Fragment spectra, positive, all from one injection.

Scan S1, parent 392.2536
strong (>30%): 308.1973 [C16H26N3O3+ (C5H8O lost)] 374.2440 [C21H32N3O3+ (H2O lost)] 392.2549 [precursor]
medium (5-30%): 57.0725 195.0367 207.1140 [C11H15N2O2+] 224.1393 [C11H18N3O2+]
weak (<5%): 116.9685 149.0206 150.0273 234.1268 309.1554 333.2031 351.1870
Best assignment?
Likely formula C21H33N3O4 ([M+H]+, ion C21H34N3O4+). Class: Benzene and substituted derivatives. Confidence 0.95. It comes off at 0.8 min.
Structure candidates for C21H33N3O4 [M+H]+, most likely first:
  4% CC(C)(C)C(=O)Nc1cc(NC(=O)C(C)(C)C)c(O)c(NC(=O)C(C)(C)C)c1 (in silico)
  4% CC(C)CC(=O)Nc1cc(NC(=O)CC(C)C)c(O)c(NC(=O)CC(C)C)c1 (in silico)
  3% CCCCC(=O)Nc1cc(NC(=O)CCCC)c(O)c(NC(=O)CCCC)c1 (in silico)
  89% not listed

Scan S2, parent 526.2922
strong (>30%): 385.2729 526.2927 [precursor]
medium (5-30%): 508.2825 [C27H43NO6P+ (H2O lost)]
weak (<5%): 62.0616 117.0740 131.0877 133.0993 311.2361 354.2798 467.2775 524.6323
What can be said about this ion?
Lipid: LPE 22:6 (C27H44NO7P, [M+H]+). It comes off at 1.3 min.

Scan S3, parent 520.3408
strong (>30%): 184.0740 [C5H15NO4P+] 520.3397 [precursor]
medium (5-30%): 104.1087 502.3299 [C26H49NO6P+ (H2O lost)]
weak (<5%): 86.0985 125.0005 [C2H6O4P+] 166.0628 258.1100 337.2731 [C21H37O3+] 443.2574 518.6938
Which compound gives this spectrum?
LPC 18:2, C26H50NO7P, [M+H]+; lysophosphatidylcholine by its class-specific fragments. It comes off at 1.4 min.

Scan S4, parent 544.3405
strong (>30%): 184.0735 [C5H15NO4P+] 544.3403 [precursor]
medium (5-30%): 104.1084 526.3295 [C28H49NO6P+ (H2O lost)]
weak (<5%): 86.0980 124.9999 [C2H6O4P+] 166.0623 258.1102 485.2538 542.6229
Identity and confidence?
lysophosphatidylcholine; LPC 20:4; C28H50NO7P; [M+H]+. It comes off at 1.4 min.

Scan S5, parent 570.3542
strong (>30%): 570.3539 [precursor]
medium (5-30%): 184.0724 [C9H12O4+•] 511.2747 552.3453 [C30H51NO6P+ (H2O lost)]
weak (<5%): 86.0962 104.1074 [C5H14NO+] 124.9985 195.0361 258.1152 425.1923 510.2690 529.3069 534.2848 568.5544
Annotation?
Fragments are those of a lysophosphatidylcholine. Mass fits LPC 22:5, C30H52NO7P, as [M+H]+. It comes off at 1.6 min.

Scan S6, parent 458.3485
strong (>30%): 315.1809 [C16H27O6+] 441.3206 [C25H45O6+ (NH3 lost)] 458.3481 [precursor]
medium (5-30%): 89.0613 121.0658 [C8H9O+] 133.0861 165.0899 209.1156 247.2065 [C17H27O+] 291.2312
weak (<5%): 147.0807 177.1128 271.1567 377.3386
Which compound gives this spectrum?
Likely formula C25H44O6 ([M+NH4]+, ion C25H48NO6+). Class: Benzene and substituted derivatives. Confidence 0.99. It comes off at 1.6 min.
Structure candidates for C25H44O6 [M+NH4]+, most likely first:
  50% CCCCCCC(C)(C)c1ccc(OCCOCCOCCOCCOCCO)cc1
  6% CCCCCCCCCc1ccc(OCCOCCOCCOCCOCCO)cc1
  4% CCC(C)CCC(CC)c1ccc(OCCOCCOCCOCCOCCO)cc1
  4% CCCCCC(C)(CC)c1ccc(OCCOCCOCCOCCOCCO)cc1
  36% not listed

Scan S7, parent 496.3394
strong (>30%): 184.0737 [C5H15NO4P+] 478.3300 [C24H49NO6P+ (H2O lost)] 496.3408 [precursor]
medium (5-30%): 86.0986 104.1086 125.0004 [C2H6O4P+] 313.2741 [C19H37O3+] 494.7711
weak (<5%): 60.0842 166.0628 [C5H13NO3P+] 258.1096 [C8H21NO6P+] 419.2573 [C21H40O6P+ (C3H11NO lost)]
Annotation?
Lipid: LPC 16:0 (C24H50NO7P, [M+H]+). The spectrum gives chain length, not branching or attachment site. It comes off at 1.6 min.

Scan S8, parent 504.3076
strong (>30%): 363.2883 [C23H39O3+] 504.3043 [precursor]
medium (5-30%): 445.2687 445.2909 486.2948
weak (<5%): 59.0625
Which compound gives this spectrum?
Level 3: LPE 20:3 | C25H46NO7P | [M+H]+. It comes off at 1.7 min.

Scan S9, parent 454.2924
strong (>30%): 313.2737 [C19H37O3+] 454.2937 [precursor]
medium (5-30%): 282.2784 [C18H36NO+] 393.2392 [C19H38O6P+ (C2H7NO lost)] 436.2823 [C21H43NO6P+ (H2O lost)]
weak (<5%): 155.0105 216.0620 260.0658
What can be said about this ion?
[M+H]+ of LPE 16:0, C21H44NO7P (rule-based lipid annotation). It comes off at 1.8 min.

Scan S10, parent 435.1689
strong (>30%): 229.0024 [C5H11O6P2+] 435.1697 [precursor]
medium (5-30%): 117.0106 147.0197 165.0307 [C5H10O4P+] 183.0418 379.1074 [C15H25O7P2+ (C4H8 lost)]
weak (<5%): 82.9922 83.0504 116.9694 159.0226 195.0406 361.1035 417.1530
What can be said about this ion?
Likely formula C19H32O7P2 ([M+H]+, ion C19H33O7P2+). Class: Benzene and substituted derivatives. Confidence 0.94. It comes off at 1.8 min.
Structure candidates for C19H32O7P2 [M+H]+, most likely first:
  20% CC(C)(C)c1ccc(OP2OCC(CO)(COP(O)O)CO2)c(C(C)(C)C)c1 (in silico)
  80% not listed

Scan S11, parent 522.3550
strong (>30%): 184.0739 [C5H15NO4P+] 522.3563 [precursor]
medium (5-30%): 104.1085 504.3461 [C26H51NO6P+ (H2O lost)]
weak (<5%): 86.0984 125.0001 [C2H6O4P+] 166.0623 258.1108 339.2901 [C21H39O3+] 445.2724 520.7072
What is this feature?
Level 3: LPC 18:1 | C26H52NO7P | [M+H]+. It comes off at 1.9 min.

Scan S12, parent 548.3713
strong (>30%): 548.3696 [precursor]
medium (5-30%): 104.1080 [C5H14NO+] 184.0734 [C5H15NO4P+] 489.2372 530.3626 [C28H53NO6P+ (H2O lost)]
weak (<5%): 86.0992 124.9992 [C2H6O4P+] 162.9501 258.1189 403.2956 407.3232 433.2161 492.2753 546.5807
Best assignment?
Lipid: LPC 20:2 (C28H54NO7P, [M+H]+). It comes off at 2.0 min.

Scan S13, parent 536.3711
strong (>30%): 536.3731 [precursor]
medium (5-30%): 184.0727 [C9H12O4+•] 439.1654 495.2215 501.3938 518.3612 [C27H53NO6P+ (H2O lost)]
weak (<5%): 104.1086 125.0012 281.0523 435.1559 435.1656 441.9907 478.1909 519.4036
What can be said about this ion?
LPC 19:1, C27H54NO7P, [M+H]+; lysophosphatidylcholine by its class-specific fragments. It comes off at 2.2 min.

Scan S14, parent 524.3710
strong (>30%): 184.0741 [C5H15NO4P+] 524.3734 [precursor]
medium (5-30%): 104.1087 341.3057 [C21H41O3+] 506.3623 [C26H53NO6P+ (H2O lost)]
weak (<5%): 86.0988 125.0003 [C2H6O4P+] 166.0630 258.1115 [C8H21NO6P+] 447.2900 522.7122
Annotation?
Lipid: LPC 18:0 (C26H54NO7P, [M+H]+). It comes off at 2.4 min.

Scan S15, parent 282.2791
strong (>30%): 282.2799 [precursor]
medium (5-30%): 69.0726 83.0873 97.1024 [C7H13+] 135.1171 [C10H15+] 247.2412 265.2546 [C18H33O+ (NH3 lost)]
weak (<5%): 55.0585 57.0744 95.0889 107.0861 [C8H11+] 121.1016 [C9H13+] 128.1070 [C7H14NO+] 149.1319 [C11H17+]
Best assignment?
Likely formula C18H35NO ([M+H]+, ion C18H36NO+). Class: Fatty Acyls. Confidence 0.90. It comes off at 2.7 min.

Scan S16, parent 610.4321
strong (>30%): 151.0749 [C9H11O2+] 417.3730 [C28H49O2+] 610.4310 [precursor]
medium (5-30%): 482.3769 [C32H50O3+•] 557.3856 [C34H53O6+ (2 H2O + NH3 lost)]
weak (<5%): 141.0174 175.0778 217.0825 416.0599 441.3726 [C30H49O2+] 513.3987 575.3947 593.3931 593.4153
Which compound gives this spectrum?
Likely formula C34H56O8 ([M+NH4]+, ion C34H60NO8+). Class: Prenol lipids. Confidence 0.99. It comes off at 3.0 min.
Structure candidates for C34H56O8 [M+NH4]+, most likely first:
  19% Cc1c(OC2OC(C(=O)O)C(O)C(O)C2O)cc2c(c1C)OC(C)(CCCC(C)CCCC(C)CCCC(C)C)CC2 (in silico)
  81% not listed

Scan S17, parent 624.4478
strong (>30%): 165.0913 [C10H13O2+] 431.3889 [C29H51O2+] 624.4482 [precursor]
medium (5-30%): 607.4213 [C35H59O8+ (NH3 lost)]
Which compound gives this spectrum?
Likely formula C35H58O8 ([M+NH4]+, ion C35H62NO8+). Class: Prenol lipids. Confidence 1.00. It comes off at 3.2 min.
Structure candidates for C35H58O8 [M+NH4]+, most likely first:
  23% Cc1c(C)c2c(c(C)c1OC1OC(C(=O)O)C(O)C(O)C1O)CCC(C)(CCCC(C)CCCC(C)CCCC(C)C)O2 (in silico)
  77% not listed

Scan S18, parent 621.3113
strong (>30%): 509.1836 [C25H35O7P2+] 565.2460 621.3085 [precursor]
medium (5-30%): 215.1430 [C15H19O+] 223.0515 [C11H12O3P+] 271.2055 [C19H27O+] 279.1142 335.1767 397.0594 [C17H19O7P2+] 433.1528 [C19H31O7P2+] 453.1216 [C21H27O7P2+]
weak (<5%): 241.0621 [C11H14O4P+] 297.1244 [C15H22O4P+] 619.3435
Which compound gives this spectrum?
Likely formula C33H50O7P2 ([M+H]+, ion C33H51O7P2+). Class: Benzene and substituted derivatives. Confidence 0.96. It comes off at 4.7 min.
Structure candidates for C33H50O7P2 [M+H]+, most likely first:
  30% CC(C)(C)c1ccc(OP2OCC3(CO2)COP(=O)(Oc2ccc(C(C)(C)C)cc2C(C)(C)C)OC3)c(C(C)(C)C)c1
  4% CC(C)(C)c1ccc(OP2(=O)OCC3(CO2)COP(=O)(c2ccc(C(C)(C)C)cc2C(C)(C)C)OC3)c(C(C)(C)C)c1 (in silico)
  66% not listed

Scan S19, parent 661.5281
strong (>30%): 184.0736 [C5H15NO4P+] 661.5270 [precursor]
weak (<5%): 125.0007 643.5157
Best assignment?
sphingomyelin; SM 31:1;O2; C36H73N2O6P; [M+H]+. It comes off at 4.7 min.

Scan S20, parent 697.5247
strong (>30%): 638.4532 [C34H66NNaO6P+ (C3H9N lost)] 697.5271 [precursor]
medium (5-30%): 514.4604
weak (<5%): 146.9821 695.3210
Annotation?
Lipid SM 32:1;O2 (C37H75N2O6P, [M+Na]+); chains and positions are not fixed. Confidence 0.96. It comes off at 5.1 min.

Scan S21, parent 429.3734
strong (>30%): 165.0912 [C10H13O2+] 429.3744 [precursor]
medium (5-30%): 149.0959 [C10H13O+] 163.1117 [C11H15O+] 177.0909 [C11H13O2+] 191.1065 [C12H15O2+] 205.1219 [C13H17O2+] 219.1376 [C14H19O2+]
weak (<5%): 137.0955 [C9H13O+] 175.1114 [C12H15O+] 201.1265 233.1529 [C15H21O2+] 401.3412 [C27H45O2+ (C2H4 lost)] 411.3622 [C29H47O+ (H2O lost)]
Which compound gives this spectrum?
Ion formula C29H49O2+; adduct and structure open. Class: Prenol lipids. Confidence 0.99. It comes off at 5.4 min.

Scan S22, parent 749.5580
strong (>30%): 749.5582 [precursor]
medium (5-30%): 566.4913 690.4828 [C38H70NNaO6P+ (C3H9N lost)]
weak (<5%): 146.9829 184.0730 526.4986 691.5682 711.5358 747.1668
Best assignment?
Likely formula C41H79N2O6P ([M+Na]+, ion C41H79N2NaO6P+). Class: Sphingolipids. Confidence 0.99. It comes off at 5.5 min.

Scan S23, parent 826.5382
strong (>30%): 826.5381 [precursor]
medium (5-30%): 643.4719 767.4655 [C43H69NaO8P+ (C3H9N lost)]
weak (<5%): 146.9832 184.0725 [C9H12O4+•] 470.2313 621.4918 729.5274 766.4816 767.5631 768.5486 808.5906 823.9053 823.9351
Annotation?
Likely formula C46H78NO8P ([M+Na]+, ion C46H78NNaO8P+). Class: Glycerophospholipids. Confidence 0.98. It comes off at 5.5 min.

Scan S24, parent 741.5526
strong (>30%): 741.5537 [precursor]
medium (5-30%): 558.4875 682.4786 [C36H70NNaO7P+ (C3H9N lost)]
weak (<5%): 184.0734 730.5611 739.1962 739.2326
What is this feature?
Likely formula C39H79N2O7P ([M+Na]+, ion C39H79N2NaO7P+). Class: Sphingolipids. Confidence 0.96. It comes off at 5.6 min.

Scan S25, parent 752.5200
strong (>30%): 752.5218 [precursor]
medium (5-30%): 569.4531 693.4476 [C37H67NaO8P+ (C3H9N lost)]
weak (<5%): 146.9821 [C2H5NaO4P+] 547.4743 [C35H63O4+] 750.1363
Identity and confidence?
Likely formula C40H76NO8P ([M+Na]+, ion C40H76NNaO8P+). Class: Glycerophospholipids. Confidence 0.98. It comes off at 5.6 min.

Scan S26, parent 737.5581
strong (>30%): 737.5553 [precursor]
medium (5-30%): 554.4905 [C35H65NNaO2+] 678.4832 [C37H70NNaO6P+ (C3H9N lost)]
weak (<5%): 146.9800 184.0719 514.5052 532.5060 575.5339 676.3397
What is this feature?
Likely formula C40H79N2O6P ([M+Na]+, ion C40H79N2NaO6P+). Confidence 0.99. It comes off at 5.7 min.

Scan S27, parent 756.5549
strong (>30%): 184.0734 [C5H15NO4P+] 756.5535 [precursor]
weak (<5%): 86.0981 124.9998 [C2H6O4P+] 494.3228 754.1542
What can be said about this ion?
Lipid: PC 34:3 (C42H78NO8P, [M+H]+). It comes off at 5.7 min.

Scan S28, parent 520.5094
strong (>30%): 264.2686 [C18H34N+] 520.5078 [precursor]
medium (5-30%): 252.2691 [C17H34N+] 282.2799 [C18H36NO+] 502.4958
weak (<5%): 490.4908
What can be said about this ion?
Ion formula C34H66NO2+; adduct and structure open. Class: Sphingolipids. Confidence 1.00. It comes off at 5.9 min.

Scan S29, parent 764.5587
strong (>30%): 184.0734 [C5H15NO4P+] 706.5386 764.5576 [precursor]
medium (5-30%): 623.5039
weak (<5%): 579.5331
What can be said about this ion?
Lipid: PC O-36:6 (C44H78NO7P, [M+H]+). It comes off at 5.9 min.

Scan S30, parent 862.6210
strong (>30%): 520.5088 [C34H66NO2+] 844.6147 862.6252 [precursor]
medium (5-30%): 184.0731 [C9H12O4+•] 264.2686 [C18H34N+] 282.2821 490.5019 502.5023 538.5176 [C34H68NO3+] 804.5526 844.6418 856.6067
weak (<5%): 520.5394 745.6057
What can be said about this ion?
Tentative: Hex2Cer 18:1;O2/16:0 (C46H87NO13, [M+H]+). Belongs to dihexosylceramide. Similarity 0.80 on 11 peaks. It comes off at 5.9 min.

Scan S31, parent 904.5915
strong (>30%): 627.5331 [C41H71O4+]
medium (5-30%): 341.3030 887.5690 [C47H84O13P+ (NH3 lost)] 904.5891 [precursor]
Identity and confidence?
Likely formula C47H83O13P ([M+NH4]+, ion C47H87NO13P+). Class: Glycerophospholipids. Confidence 0.99. It comes off at 5.9 min.

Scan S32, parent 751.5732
strong (>30%): 692.4983 [C38H72NNaO6P+ (C3H9N lost)] 751.5734 [precursor]
medium (5-30%): 568.5054 [C36H67NNaO2+]
What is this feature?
Lipid SM 36:2;O2 (C41H81N2O6P, [M+Na]+); chains and positions are not fixed. Confidence 1.00. It comes off at 6.0 min.

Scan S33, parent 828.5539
strong (>30%): 828.5545 [precursor]
medium (5-30%): 645.4875 769.4797 [C43H71NaO8P+ (C3H9N lost)]
weak (<5%): 146.9820 [C2H5NaO4P+] 184.0737 623.5106 770.5762 825.9247
What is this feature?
Likely formula C46H80NO8P ([M+Na]+, ion C46H80NNaO8P+). Class: Glycerophospholipids. Confidence 0.92. It comes off at 6.0 min.

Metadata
Source given for the study: Homo sapiens/Rattus norvegicus
This injection: method: QTOF positive mode
Data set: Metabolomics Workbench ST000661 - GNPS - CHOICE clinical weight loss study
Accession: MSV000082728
